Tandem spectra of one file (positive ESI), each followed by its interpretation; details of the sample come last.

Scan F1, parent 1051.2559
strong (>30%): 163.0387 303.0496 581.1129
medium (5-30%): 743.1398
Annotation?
Not annotated. Observed at 235 s.

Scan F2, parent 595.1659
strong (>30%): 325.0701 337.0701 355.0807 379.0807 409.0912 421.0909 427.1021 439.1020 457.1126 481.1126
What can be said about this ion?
Neutral formula C27H30O15 ([M+H]+); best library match Vicenin 2, SMILES O=c1cc(-c2ccc(O)cc2)oc2c(C3OC(CO)C(O)C(O)C3O)c(O)c(C3OC(CO)C(O)C(O)C3O)c(O)c12. Observed at 227 s.

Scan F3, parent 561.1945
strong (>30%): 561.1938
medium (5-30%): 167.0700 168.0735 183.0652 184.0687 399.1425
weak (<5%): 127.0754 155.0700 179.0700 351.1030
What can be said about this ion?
Ion C26H34NaO12+, likely [M+Na]+ of C26H34O12; structure open. Confidence 0.97. Observed at 220 s.

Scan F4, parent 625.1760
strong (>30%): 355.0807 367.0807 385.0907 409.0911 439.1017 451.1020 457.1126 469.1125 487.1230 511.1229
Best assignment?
Ion formula C28H33O16+; adduct and structure open. Confidence 1.00. Observed at 232 s.

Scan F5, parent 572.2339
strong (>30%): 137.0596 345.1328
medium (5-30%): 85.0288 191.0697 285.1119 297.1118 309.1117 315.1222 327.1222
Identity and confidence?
Ion C26H38NO13+, likely [M+NH4]+ of C26H34O13; structure open. Confidence 0.99. Observed at 195 s.
Ranked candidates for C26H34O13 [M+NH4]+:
0.06 COc1cc(C2OCC(O)(Cc3ccc(OC4OC(CO)C(O)C(O)C4O)c(OC)c3)C2(O)CO)ccc1O
0.04 COc1cc(CC2(O)COC(c3ccc(OC4OC(CO)C(O)C(O)C4O)c(OC)c3)C2(O)CO)ccc1O
0.90 something else

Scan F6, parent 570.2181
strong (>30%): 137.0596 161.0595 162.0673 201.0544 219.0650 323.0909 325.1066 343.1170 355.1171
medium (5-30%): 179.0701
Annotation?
Ion C26H36NO13+, likely [M+NH4]+ of C26H32O13; structure open. Confidence 0.99. Observed at 233 s.
Ranked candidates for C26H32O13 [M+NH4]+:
0.08 COc1cc(C=CC(=O)O)ccc1OC(CO)C(O)c1ccc(OC2OC(CO)C(O)C(O)C2O)c(OC)c1
0.05 COc1cc(C(OC2OC(CO)C(O)C(O)C2O)C(CO)Oc2ccc(C=CC(=O)O)cc2OC)ccc1O (in silico)
0.87 something else

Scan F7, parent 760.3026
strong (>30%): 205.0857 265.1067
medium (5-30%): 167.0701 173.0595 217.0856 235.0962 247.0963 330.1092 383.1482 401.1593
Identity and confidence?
Level 2: Eleutheroside E | C34H46O18 | [M+NH4]+ | COc1cc(C2OCC3C(c4cc(OC)c(OC5OC(CO)C(O)C(O)C5O)c(OC)c4)OCC23)cc(OC)c1OC1OC(CO)C(O)C(O)C1O Regioisomers cannot be ruled out by MS2. Compound class: Lignans, neolignans and related compounds > Lignan glycosides. Observed at 238 s.

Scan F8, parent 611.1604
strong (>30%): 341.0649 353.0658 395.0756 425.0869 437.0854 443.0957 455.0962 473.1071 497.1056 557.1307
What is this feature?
Ion formula C27H31O16+; adduct and structure open. Confidence 1.00. Observed at 215 s.

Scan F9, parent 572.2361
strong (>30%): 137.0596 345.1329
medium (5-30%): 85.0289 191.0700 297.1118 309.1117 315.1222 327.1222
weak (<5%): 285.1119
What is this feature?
Ion C26H38NO13+, likely [M+NH4]+ of C26H34O13; structure open. Confidence 1.00. Observed at 116 s.
Ranked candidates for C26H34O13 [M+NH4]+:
0.06 COc1cc(C2OCC(O)(Cc3ccc(OC4OC(CO)C(O)C(O)C4O)c(OC)c3)C2(O)CO)ccc1O
0.04 COc1cc(CC2(O)COC(c3ccc(OC4OC(CO)C(O)C(O)C4O)c(OC)c3)C2(O)CO)ccc1O
0.90 something else

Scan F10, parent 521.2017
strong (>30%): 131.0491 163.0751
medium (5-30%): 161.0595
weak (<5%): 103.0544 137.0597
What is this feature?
Ion formula C26H33O11+; adduct and structure open. Confidence 1.00. Observed at 228 s.

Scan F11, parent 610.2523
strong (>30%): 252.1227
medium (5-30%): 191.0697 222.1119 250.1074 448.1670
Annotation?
Not annotated. Observed at 116 s.

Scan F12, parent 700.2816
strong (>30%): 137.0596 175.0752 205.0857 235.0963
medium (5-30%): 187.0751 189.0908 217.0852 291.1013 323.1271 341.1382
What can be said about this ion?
Level 2: Pinoresinol diglucoside | C32H42O16 | [M+NH4]+ | O1C(CO)C(O)C(O)C(O)C1Oc1ccc(C2OCC3C(c4ccc(OC5OC(CO)C(O)C(O)C5O)c(OC)c4)OCC23)cc1OC Stereochemistry is not determined. Belongs to Lignans, neolignans and related compounds > Lignan glycosides. Observed at 231 s.

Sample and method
Sample origin: Euonymus atropurpureus
Instrument: Orbitrap Fusion
Material: stem
Setting: botanical garden, adult live plants
Study: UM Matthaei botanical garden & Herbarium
Keywords: Plant peptides
Repository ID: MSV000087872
